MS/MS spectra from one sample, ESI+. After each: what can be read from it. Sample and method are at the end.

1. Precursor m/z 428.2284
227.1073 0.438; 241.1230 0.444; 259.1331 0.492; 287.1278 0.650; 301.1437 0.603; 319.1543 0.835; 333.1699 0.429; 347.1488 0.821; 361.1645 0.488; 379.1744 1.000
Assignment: Likely formula C21H30O8 ([M+NH4]+, ion C21H34NO8+). Confidence 0.98. Elutes at 566 s.
Annotated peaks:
  227.1073 C15H15O2+
  301.1437 C18H21O4+
  319.1543 C18H23O5+
  333.1699 C19H25O5+ loss of C2H9NO3
  347.1488 C19H23O6+ loss of C2H11NO2
  361.1645 C20H25O6+ loss of CH9NO2
  379.1744 C20H27O7+ loss of CH7NO

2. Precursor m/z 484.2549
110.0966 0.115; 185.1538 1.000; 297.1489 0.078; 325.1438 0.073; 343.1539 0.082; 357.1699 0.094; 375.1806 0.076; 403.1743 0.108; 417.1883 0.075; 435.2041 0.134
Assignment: Likely formula C24H34O9 ([M+NH4]+, ion C24H38NO9+). Confidence 0.96. Elutes at 574 s.
Annotated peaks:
  185.1538 C11H21O2+
  357.1699 C21H25O5+
  375.1806 C21H27O6+
  403.1743 C22H27O7+ loss of C2H11NO2

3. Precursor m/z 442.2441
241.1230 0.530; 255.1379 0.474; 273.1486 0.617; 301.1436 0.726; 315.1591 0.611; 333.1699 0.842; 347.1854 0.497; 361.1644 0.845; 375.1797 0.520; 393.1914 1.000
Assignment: Likely formula C22H32O8 ([M+NH4]+, ion C22H36NO8+). Confidence 0.97. Elutes at 585 s.
Annotated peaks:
  241.1230 C16H17O2+
  315.1591 C19H23O4+
  333.1699 C19H25O5+
  347.1854 C20H27O5+ loss of C2H9NO3
  361.1644 C20H25O6+ loss of C2H11NO2
  375.1797 C21H27O6+ loss of CH9NO2
  393.1914 C21H29O7+ loss of CH7NO

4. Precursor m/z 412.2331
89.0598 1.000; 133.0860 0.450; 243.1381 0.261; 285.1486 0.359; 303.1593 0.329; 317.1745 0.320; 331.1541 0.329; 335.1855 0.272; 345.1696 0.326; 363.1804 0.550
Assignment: Likely formula C21H30O7 ([M+NH4]+, ion C21H34NO7+). Confidence 0.99. Elutes at 567 s.
Annotated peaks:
  89.0598 C4H9O2+
  133.0860 C6H13O3+
  285.1486 C18H21O3+
  303.1593 C18H23O4+
  317.1745 C19H25O4+ loss of C2H9NO3
  331.1541 C19H23O5+ loss of C2H11NO2
  335.1855 C19H27O5+ loss of C2H7NO2
  345.1696 C20H25O5+ loss of CH9NO2
  363.1804 C20H27O6+ loss of CH7NO

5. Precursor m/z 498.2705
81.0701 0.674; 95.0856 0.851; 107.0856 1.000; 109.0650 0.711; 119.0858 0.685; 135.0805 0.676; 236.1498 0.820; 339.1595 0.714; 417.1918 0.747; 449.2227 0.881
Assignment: Composition C25H40NO9+; not identified further. Another ion of the same compound would help confirm this. Confidence 0.93. Elutes at 589 s.
Annotated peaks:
  81.0701 C6H9+
  95.0856 C7H11+
  107.0856 C8H11+
  109.0650 C7H9O+
  119.0858 C9H11+
  135.0805 C9H11O+
  236.1498 C10H22NO5+
  417.1918 C23H29O7+ loss of C2H11NO2

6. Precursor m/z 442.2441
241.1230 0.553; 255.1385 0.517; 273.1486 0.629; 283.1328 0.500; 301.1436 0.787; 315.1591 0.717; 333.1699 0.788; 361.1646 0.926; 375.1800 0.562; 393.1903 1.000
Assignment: Likely formula C22H32O8 ([M+NH4]+, ion C22H36NO8+). Confidence 0.97. Elutes at 578 s.
Annotated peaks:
  241.1230 C16H17O2+
  315.1591 C19H23O4+
  333.1699 C19H25O5+
  361.1646 C20H25O6+ loss of C2H11NO2
  375.1800 C21H27O6+ loss of CH9NO2
  393.1903 C21H29O7+ loss of CH7NO

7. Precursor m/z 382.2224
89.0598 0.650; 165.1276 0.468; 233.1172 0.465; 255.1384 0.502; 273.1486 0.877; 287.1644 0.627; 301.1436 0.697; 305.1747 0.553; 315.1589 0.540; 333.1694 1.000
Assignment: Likely formula C20H28O6 ([M+NH4]+, ion C20H32NO6+). Confidence 0.96. Elutes at 591 s.
Annotated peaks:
  89.0598 C4H9O2+
  165.1276 C11H17O+
  233.1172 C14H17O3+
  255.1384 C17H19O2+
  273.1486 C17H21O3+
  287.1644 C18H23O3+ loss of C2H9NO3
  301.1436 C18H21O4+ loss of C2H11NO2
  305.1747 C18H25O4+ loss of C2H7NO2
  315.1589 C19H23O4+ loss of CH9NO2
  333.1694 C19H25O5+ loss of CH7NO

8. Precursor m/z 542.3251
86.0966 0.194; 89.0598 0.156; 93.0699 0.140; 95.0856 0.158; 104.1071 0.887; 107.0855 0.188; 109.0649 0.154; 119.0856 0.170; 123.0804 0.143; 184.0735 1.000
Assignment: Fragments are those of a lysophosphatidylcholine. Mass fits LPC 20:5, C28H48NO7P, as [M+H]+. Elutes at 577 s.
Annotated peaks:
  86.0966 C5H12N+
  93.0699 C7H9+
  95.0856 C7H11+
  104.1071 C5H14NO+
  107.0855 C8H11+
  109.0649 C7H9O+
  119.0856 C9H11+
  123.0804 C8H11O+
  184.0735 C5H15NO4P+

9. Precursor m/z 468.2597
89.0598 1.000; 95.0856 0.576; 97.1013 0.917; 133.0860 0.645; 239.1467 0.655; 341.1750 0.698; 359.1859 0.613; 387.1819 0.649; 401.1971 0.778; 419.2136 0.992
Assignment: Likely formula C24H34O8 ([M+NH4]+, ion C24H38NO8+). Confidence 0.96. Elutes at 575 s.
Annotated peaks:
  89.0598 C4H9O2+
  95.0856 C7H11+
  97.1013 C7H13+
  133.0860 C6H13O3+
  341.1750 C21H25O4+
  359.1859 C21H27O5+
  401.1971 C23H29O6+ loss of CH9NO2

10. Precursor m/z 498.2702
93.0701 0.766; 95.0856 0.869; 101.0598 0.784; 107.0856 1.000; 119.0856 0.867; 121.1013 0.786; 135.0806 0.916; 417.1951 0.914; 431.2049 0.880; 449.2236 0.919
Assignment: Composition C25H40NO9+; not identified further. Another ion of the same compound would help confirm this. Confidence 0.97. Elutes at 583 s.
Annotated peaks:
  93.0701 C7H9+
  95.0856 C7H11+
  101.0598 C5H9O2+
  107.0856 C8H11+
  119.0856 C9H11+
  121.1013 C9H13+
  135.0806 C9H11O+

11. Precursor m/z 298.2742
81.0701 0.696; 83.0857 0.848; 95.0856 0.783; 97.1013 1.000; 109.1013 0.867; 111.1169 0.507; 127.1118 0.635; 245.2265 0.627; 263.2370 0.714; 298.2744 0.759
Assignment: Composition C18H36NO2+; not identified further. Class: Fatty Acyls. Confidence 1.00. Elutes at 618 s.
Annotated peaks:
  81.0701 C6H9+
  83.0857 C6H11+
  95.0856 C7H11+
  97.1013 C7H13+
  109.1013 C8H13+
  111.1169 C8H15+
  127.1118 C8H15O+
  245.2265 C18H29+ loss of 2 H2O + NH3
  263.2370 C18H31O+ loss of H2O + NH3
  298.2744 precursor

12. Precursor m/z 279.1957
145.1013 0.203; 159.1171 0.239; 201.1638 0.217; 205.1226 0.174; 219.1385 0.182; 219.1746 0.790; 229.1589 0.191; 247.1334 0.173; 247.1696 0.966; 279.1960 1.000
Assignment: Composition C17H27O3+; not identified further. Confidence 1.00. Elutes at 605 s.
Annotated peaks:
  145.1013 C11H13+
  159.1171 C12H15+
  201.1638 C15H21+ loss of C2H6O3
  205.1226 C13H17O2+ loss of C4H10O
  219.1385 C14H19O2+ loss of C3H8O
  219.1746 C15H23O+ loss of C2H4O2
  229.1589 C16H21O+ loss of CH6O2
  247.1696 C16H23O2+ loss of CH4O
  279.1960 precursor

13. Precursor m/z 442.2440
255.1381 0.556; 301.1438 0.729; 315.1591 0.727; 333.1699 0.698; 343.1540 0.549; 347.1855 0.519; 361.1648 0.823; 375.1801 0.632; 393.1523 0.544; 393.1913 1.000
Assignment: Likely formula C22H32O8 ([M+NH4]+, ion C22H36NO8+). Confidence 0.95. Elutes at 570 s.
Annotated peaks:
  315.1591 C19H23O4+
  333.1699 C19H25O5+
  343.1540 C20H23O5+ loss of C2H13NO3
  347.1855 C20H27O5+ loss of C2H9NO3
  361.1648 C20H25O6+ loss of C2H11NO2
  375.1801 C21H27O6+ loss of CH9NO2
  393.1913 C21H29O7+ loss of CH7NO

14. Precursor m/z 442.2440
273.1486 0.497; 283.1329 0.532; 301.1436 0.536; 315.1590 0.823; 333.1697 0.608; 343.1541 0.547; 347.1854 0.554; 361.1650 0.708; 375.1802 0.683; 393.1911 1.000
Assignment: Likely formula C22H32O8 ([M+NH4]+, ion C22H36NO8+). Confidence 0.96. Elutes at 564 s.
Annotated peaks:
  315.1590 C19H23O4+
  333.1697 C19H25O5+
  343.1541 C20H23O5+ loss of C2H13NO3
  347.1854 C20H27O5+ loss of C2H9NO3
  361.1650 C20H25O6+ loss of C2H11NO2
  375.1802 C21H27O6+ loss of CH9NO2
  393.1911 C21H29O7+ loss of CH7NO

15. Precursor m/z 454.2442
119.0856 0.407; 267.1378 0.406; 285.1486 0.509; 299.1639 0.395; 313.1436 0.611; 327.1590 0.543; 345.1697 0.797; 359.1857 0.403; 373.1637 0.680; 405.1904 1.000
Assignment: Likely formula C23H32O8 ([M+NH4]+, ion C23H36NO8+). Confidence 0.95. Elutes at 587 s.
Annotated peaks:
  119.0856 C9H11+
  327.1590 C20H23O4+
  345.1697 C20H25O5+
  359.1857 C21H27O5+ loss of C2H9NO3
  405.1904 C22H29O7+ loss of CH7NO

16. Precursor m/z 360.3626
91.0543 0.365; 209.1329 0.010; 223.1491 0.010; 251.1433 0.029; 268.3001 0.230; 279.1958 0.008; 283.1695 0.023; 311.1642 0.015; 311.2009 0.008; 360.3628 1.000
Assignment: Cetalkonium, CCCCCCCCCCCCCCCC[N+](C)(C)Cc1ccccc1 or a close isomer (C25H46N, [M]+). Class: Benzene and substituted derivatives. Confidence 0.93. Elutes at 632 s.
Chance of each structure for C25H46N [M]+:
  Cetalkonium, CCCCCCCCCCCCCCCC[N+](C)(C)Cc1ccccc1, p=0.93
  other, p=0.07
Annotated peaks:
  91.0543 C7H7+
  268.3001 C18H38N+ loss of C7H8
  360.3628 precursor

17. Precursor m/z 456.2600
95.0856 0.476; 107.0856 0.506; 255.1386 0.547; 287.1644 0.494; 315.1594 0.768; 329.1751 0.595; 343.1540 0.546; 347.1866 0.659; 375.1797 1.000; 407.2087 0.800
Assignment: Likely formula C23H34O8 ([M+NH4]+, ion C23H38NO8+). Confidence 0.95. Elutes at 595 s.
Annotated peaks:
  95.0856 C7H11+
  107.0856 C8H11+
  329.1751 C20H25O4+
  343.1540 C20H23O5+
  347.1866 C20H27O5+
  375.1797 C21H27O6+ loss of C2H11NO2

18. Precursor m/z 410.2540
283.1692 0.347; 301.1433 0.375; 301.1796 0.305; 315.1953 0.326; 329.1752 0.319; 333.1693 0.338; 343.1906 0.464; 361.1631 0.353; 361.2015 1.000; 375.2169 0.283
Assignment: Likely formula C22H32O6 ([M+NH4]+, ion C22H36NO6+). Confidence 0.99. Elutes at 592 s.
Annotated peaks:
  283.1692 C19H23O2+
  301.1796 C19H25O3+
  315.1953 C20H27O3+ loss of C2H9NO3
  329.1752 C20H25O4+ loss of C2H11NO2
  333.1693 C19H25O5+ loss of C3H11NO
  343.1906 C21H27O4+ loss of CH9NO2
  361.2015 C21H29O5+ loss of CH7NO
  375.2169 C22H31O5+ loss of H2O + NH3

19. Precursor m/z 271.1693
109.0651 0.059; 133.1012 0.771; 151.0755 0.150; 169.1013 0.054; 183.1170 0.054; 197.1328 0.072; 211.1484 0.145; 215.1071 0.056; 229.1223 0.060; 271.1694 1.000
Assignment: Composition C18H23O2+; not identified further. Confidence 1.00. Elutes at 629 s.
Annotated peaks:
  109.0651 C7H9O+
  133.1012 C10H13+
  151.0755 C9H11O2+
  169.1013 C13H13+
  183.1170 C14H15+ loss of C4H8O2
  197.1328 C15H17+ loss of C3H6O2
  211.1484 C16H19+ loss of C2H4O2
  215.1071 C14H15O2+ loss of C4H8
  229.1223 C15H17O2+ loss of C3H6
  271.1694 precursor

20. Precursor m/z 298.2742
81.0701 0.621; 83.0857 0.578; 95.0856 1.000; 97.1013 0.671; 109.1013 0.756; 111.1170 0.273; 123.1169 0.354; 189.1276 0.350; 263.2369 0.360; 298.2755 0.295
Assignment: Composition C18H36NO2+; not identified further. Class: Fatty Acyls. Confidence 1.00. Elutes at 612 s.
Annotated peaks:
  81.0701 C6H9+
  83.0857 C6H11+
  95.0856 C7H11+
  97.1013 C7H13+
  109.1013 C8H13+
  111.1170 C8H15+
  123.1169 C9H15+
  263.2369 C18H31O+ loss of H2O + NH3
  298.2755 precursor

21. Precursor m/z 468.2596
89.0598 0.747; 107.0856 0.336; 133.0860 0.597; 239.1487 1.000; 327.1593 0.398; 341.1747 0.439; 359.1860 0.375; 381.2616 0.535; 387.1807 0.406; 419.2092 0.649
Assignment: Composition C24H38NO8+; not identified further. Confidence 0.99. Elutes at 588 s.
Annotated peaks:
  89.0598 C4H9O2+
  107.0856 C8H11+
  133.0860 C6H13O3+
  239.1487 C10H23O6+
  341.1747 C21H25O4+
  359.1860 C21H27O5+
  387.1807 C22H27O6+ loss of C2H11NO2

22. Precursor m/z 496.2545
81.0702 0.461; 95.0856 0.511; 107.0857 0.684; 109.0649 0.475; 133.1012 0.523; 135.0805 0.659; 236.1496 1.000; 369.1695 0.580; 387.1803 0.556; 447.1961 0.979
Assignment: Composition C25H38NO9+; not identified further. Confidence 1.00. Elutes at 584 s.
Annotated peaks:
  81.0702 C6H9+
  95.0856 C7H11+
  107.0857 C8H11+
  109.0649 C7H9O+
  133.1012 C10H13+
  135.0805 C9H11O+
  236.1496 C10H22NO5+
  369.1695 C22H25O5+
  387.1803 C22H27O6+

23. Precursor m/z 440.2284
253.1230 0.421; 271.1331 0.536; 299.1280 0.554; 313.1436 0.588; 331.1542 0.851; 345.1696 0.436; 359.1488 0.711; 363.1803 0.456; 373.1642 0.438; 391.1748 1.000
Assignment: Likely formula C22H30O8 ([M+NH4]+, ion C22H34NO8+). Confidence 0.96. Elutes at 573 s.
Annotated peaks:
  313.1436 C19H21O4+
  331.1542 C19H23O5+
  345.1696 C20H25O5+ loss of C2H9NO3
  359.1488 C20H23O6+ loss of C2H11NO2
  363.1803 C20H27O6+ loss of C2H7NO2
  373.1642 C21H25O6+ loss of CH9NO2
  391.1748 C21H27O7+ loss of CH7NO

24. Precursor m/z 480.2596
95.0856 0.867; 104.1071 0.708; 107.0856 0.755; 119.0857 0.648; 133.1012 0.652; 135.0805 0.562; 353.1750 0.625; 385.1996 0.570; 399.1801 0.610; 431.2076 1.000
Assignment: Composition C25H38NO8+; not identified further. Confidence 0.99. Elutes at 587 s.
Annotated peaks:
  95.0856 C7H11+
  107.0856 C8H11+
  119.0857 C9H11+
  133.1012 C10H13+
  135.0805 C9H11O+
  353.1750 C22H25O4+
  399.1801 C23H27O6+ loss of C2H11NO2
  431.2076 C24H31O7+ loss of CH7NO

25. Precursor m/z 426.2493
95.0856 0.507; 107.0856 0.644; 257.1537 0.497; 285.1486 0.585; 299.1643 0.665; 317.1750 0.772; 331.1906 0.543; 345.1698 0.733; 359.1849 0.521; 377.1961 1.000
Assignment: Likely formula C22H32O7 ([M+NH4]+, ion C22H36NO7+). Confidence 0.95. Elutes at 599 s.
Annotated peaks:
  95.0856 C7H11+
  107.0856 C8H11+
  299.1643 C19H23O3+
  317.1750 C19H25O4+
  331.1906 C20H27O4+ loss of C2H9NO3
  345.1698 C20H25O5+ loss of C2H11NO2
  359.1849 C21H27O5+ loss of CH9NO2
  377.1961 C21H29O6+ loss of CH7NO

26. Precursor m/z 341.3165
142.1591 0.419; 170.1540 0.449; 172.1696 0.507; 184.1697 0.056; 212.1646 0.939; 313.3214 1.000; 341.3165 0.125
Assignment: Composition C20H41N2O2+; not identified further. Confidence 1.00. Elutes at 626 s.
Annotated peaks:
  142.1591 C9H20N+
  170.1540 C10H20NO+
  172.1696 C10H22NO+
  184.1697 C11H22NO+
  212.1646 C12H22NO2+
  313.3214 C19H41N2O+ loss of CO
  341.3165 precursor

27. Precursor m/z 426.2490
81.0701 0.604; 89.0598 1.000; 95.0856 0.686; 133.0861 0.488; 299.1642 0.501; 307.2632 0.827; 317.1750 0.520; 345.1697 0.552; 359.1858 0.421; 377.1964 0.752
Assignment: Likely formula C22H32O7 ([M+NH4]+, ion C22H36NO7+). Confidence 0.95. Elutes at 590 s.
Annotated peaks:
  81.0701 C6H9+
  89.0598 C4H9O2+
  95.0856 C7H11+
  133.0861 C6H13O3+
  299.1642 C19H23O3+
  307.2632 C20H35O2+
  317.1750 C19H25O4+
  345.1697 C20H25O5+ loss of C2H11NO2
  359.1858 C21H27O5+ loss of CH9NO2
  377.1964 C21H29O6+ loss of CH7NO

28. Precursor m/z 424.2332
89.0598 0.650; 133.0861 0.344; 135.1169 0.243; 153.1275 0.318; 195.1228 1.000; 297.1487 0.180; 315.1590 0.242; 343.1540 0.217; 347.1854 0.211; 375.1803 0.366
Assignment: Likely formula C22H30O7 ([M+NH4]+, ion C22H34NO7+). Confidence 0.98. Elutes at 582 s.
Annotated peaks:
  89.0598 C4H9O2+
  133.0861 C6H13O3+
  135.1169 C10H15+
  153.1275 C10H17O+
  195.1228 C8H19O5+
  297.1487 C19H21O3+
  315.1590 C19H23O4+
  343.1540 C20H23O5+ loss of C2H11NO2
  347.1854 C20H27O5+ loss of C2H7NO2
  375.1803 C21H27O6+ loss of CH7NO

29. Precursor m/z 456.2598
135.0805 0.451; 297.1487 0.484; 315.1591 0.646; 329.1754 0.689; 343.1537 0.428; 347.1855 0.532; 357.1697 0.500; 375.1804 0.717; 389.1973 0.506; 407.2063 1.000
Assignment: Likely formula C23H34O8 ([M+NH4]+, ion C23H38NO8+). Confidence 0.96. Elutes at 584 s.
Annotated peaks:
  135.0805 C9H11O+
  329.1754 C20H25O4+
  343.1537 C20H23O5+
  347.1855 C20H27O5+
  357.1697 C21H25O5+ loss of C2H13NO3
  375.1804 C21H27O6+ loss of C2H11NO2
  389.1973 C22H29O6+ loss of CH9NO2
  407.2063 C22H31O7+ loss of CH7NO

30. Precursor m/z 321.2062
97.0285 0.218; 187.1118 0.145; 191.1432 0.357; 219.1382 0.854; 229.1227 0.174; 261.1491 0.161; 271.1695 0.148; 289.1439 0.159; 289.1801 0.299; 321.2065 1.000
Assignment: Composition C19H29O4+; not identified further. Confidence 1.00. Elutes at 604 s.
Annotated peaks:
  97.0285 C5H5O2+
  187.1118 C13H15O+
  191.1432 C13H19O+
  219.1382 C14H19O2+
  261.1491 C16H21O3+ loss of C3H8O
  271.1695 C18H23O2+ loss of CH6O2
  289.1801 C18H25O3+ loss of CH4O
  321.2065 precursor

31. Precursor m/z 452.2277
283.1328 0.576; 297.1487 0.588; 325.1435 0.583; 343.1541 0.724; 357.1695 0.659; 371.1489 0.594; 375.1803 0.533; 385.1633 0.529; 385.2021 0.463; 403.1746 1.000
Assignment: Likely formula C23H30O8 ([M+NH4]+, ion C23H34NO8+). Class: Prenol lipids. Confidence 0.94. Elutes at 566 s.
Annotated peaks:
  325.1435 C20H21O4+
  343.1541 C20H23O5+
  357.1695 C21H25O5+ loss of C2H9NO3
  371.1489 C21H23O6+ loss of C2H11NO2
  375.1803 C21H27O6+ loss of C2H7NO2
  403.1746 C22H27O7+ loss of CH7NO

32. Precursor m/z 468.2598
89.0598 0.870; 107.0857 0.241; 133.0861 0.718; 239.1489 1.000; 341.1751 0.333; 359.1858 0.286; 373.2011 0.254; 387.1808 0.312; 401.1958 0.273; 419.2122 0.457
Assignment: Likely formula C24H34O8 ([M+NH4]+, ion C24H38NO8+). Confidence 0.98. Elutes at 581 s.
Annotated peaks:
  89.0598 C4H9O2+
  107.0857 C8H11+
  133.0861 C6H13O3+
  239.1489 C10H23O6+
  341.1751 C21H25O4+
  359.1858 C21H27O5+
  373.2011 C22H29O5+ loss of C2H9NO3
  387.1808 C22H27O6+ loss of C2H11NO2
  401.1958 C23H29O6+ loss of CH9NO2

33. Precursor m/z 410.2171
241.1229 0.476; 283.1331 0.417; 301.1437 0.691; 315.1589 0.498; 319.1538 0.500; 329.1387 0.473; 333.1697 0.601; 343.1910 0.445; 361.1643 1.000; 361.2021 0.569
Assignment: Likely formula C21H28O7 ([M+NH4]+, ion C21H32NO7+). Confidence 0.96. Elutes at 574 s.
Annotated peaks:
  283.1331 C18H19O3+
  301.1437 C18H21O4+
  315.1589 C19H23O4+ loss of C2H9NO3
  319.1538 C18H23O5+ loss of C3H9NO2
  329.1387 C19H21O5+ loss of C2H11NO2
  333.1697 C19H25O5+ loss of C2H7NO2
  361.1643 C20H25O6+ loss of CH7NO

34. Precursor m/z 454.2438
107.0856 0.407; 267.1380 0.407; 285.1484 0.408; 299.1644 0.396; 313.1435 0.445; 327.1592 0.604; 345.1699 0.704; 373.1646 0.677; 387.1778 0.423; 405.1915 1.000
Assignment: Likely formula C23H32O8 ([M+NH4]+, ion C23H36NO8+). Confidence 0.97. Elutes at 580 s.
Annotated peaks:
  107.0856 C8H11+
  327.1592 C20H23O4+
  345.1699 C20H25O5+
  373.1646 C21H25O6+ loss of C2H11NO2
  405.1915 C22H29O7+ loss of CH7NO

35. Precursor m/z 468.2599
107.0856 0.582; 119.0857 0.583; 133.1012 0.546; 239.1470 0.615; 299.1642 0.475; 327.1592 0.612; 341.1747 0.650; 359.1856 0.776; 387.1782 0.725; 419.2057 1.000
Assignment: Likely formula C24H34O8 ([M+NH4]+, ion C24H38NO8+). Confidence 0.96. Elutes at 599 s.
Annotated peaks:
  107.0856 C8H11+
  119.0857 C9H11+
  133.1012 C10H13+
  341.1747 C21H25O4+
  359.1856 C21H27O5+
  419.2057 C23H31O7+ loss of CH7NO

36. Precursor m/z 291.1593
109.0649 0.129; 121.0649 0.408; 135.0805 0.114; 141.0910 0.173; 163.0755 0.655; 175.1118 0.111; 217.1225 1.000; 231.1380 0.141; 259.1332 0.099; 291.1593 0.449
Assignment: Composition C17H23O4+; not identified further. Confidence 1.00. Elutes at 568 s.
Annotated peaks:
  109.0649 C7H9O+
  121.0649 C8H9O+
  135.0805 C9H11O+
  141.0910 C8H13O2+
  163.0755 C10H11O2+
  175.1118 C12H15O+
  217.1225 C14H17O2+ loss of C3H6O2
  231.1380 C15H19O2+ loss of C2H4O2
  259.1332 C16H19O3+ loss of CH4O
  291.1593 precursor

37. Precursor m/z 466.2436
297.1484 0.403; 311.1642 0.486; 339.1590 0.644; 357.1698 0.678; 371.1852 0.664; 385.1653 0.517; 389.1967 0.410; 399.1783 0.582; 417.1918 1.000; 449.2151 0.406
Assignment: Likely formula C24H32O8 ([M+NH4]+, ion C24H36NO8+). Confidence 0.99. Elutes at 568 s.
Annotated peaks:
  339.1590 C21H23O4+
  357.1698 C21H25O5+
  371.1852 C22H27O5+ loss of C2H9NO3
  385.1653 C22H25O6+ loss of C2H11NO2
  389.1967 C22H29O6+ loss of C2H7NO2
  417.1918 C23H29O7+ loss of CH7NO

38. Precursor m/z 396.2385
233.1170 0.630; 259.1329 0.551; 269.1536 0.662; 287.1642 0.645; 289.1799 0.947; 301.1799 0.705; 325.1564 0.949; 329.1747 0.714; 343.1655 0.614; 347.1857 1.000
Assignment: Likely formula C21H30O6 ([M+NH4]+, ion C21H34NO6+). Confidence 0.98. Elutes at 589 s.
Annotated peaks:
  233.1170 C14H17O3+
  269.1536 C18H21O2+
  287.1642 C18H23O3+
  289.1799 C18H25O3+
  301.1799 C19H25O3+ loss of C2H9NO3
  329.1747 C20H25O4+ loss of CH9NO2
  347.1857 C20H27O5+ loss of CH7NO

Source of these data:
Source given for the study: Ocean Environmental Samples
Instrument: Q Exactive
Study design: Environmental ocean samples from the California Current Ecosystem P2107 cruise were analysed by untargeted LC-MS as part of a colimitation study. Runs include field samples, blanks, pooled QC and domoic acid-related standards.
This injection: method: Q Exactive
Project: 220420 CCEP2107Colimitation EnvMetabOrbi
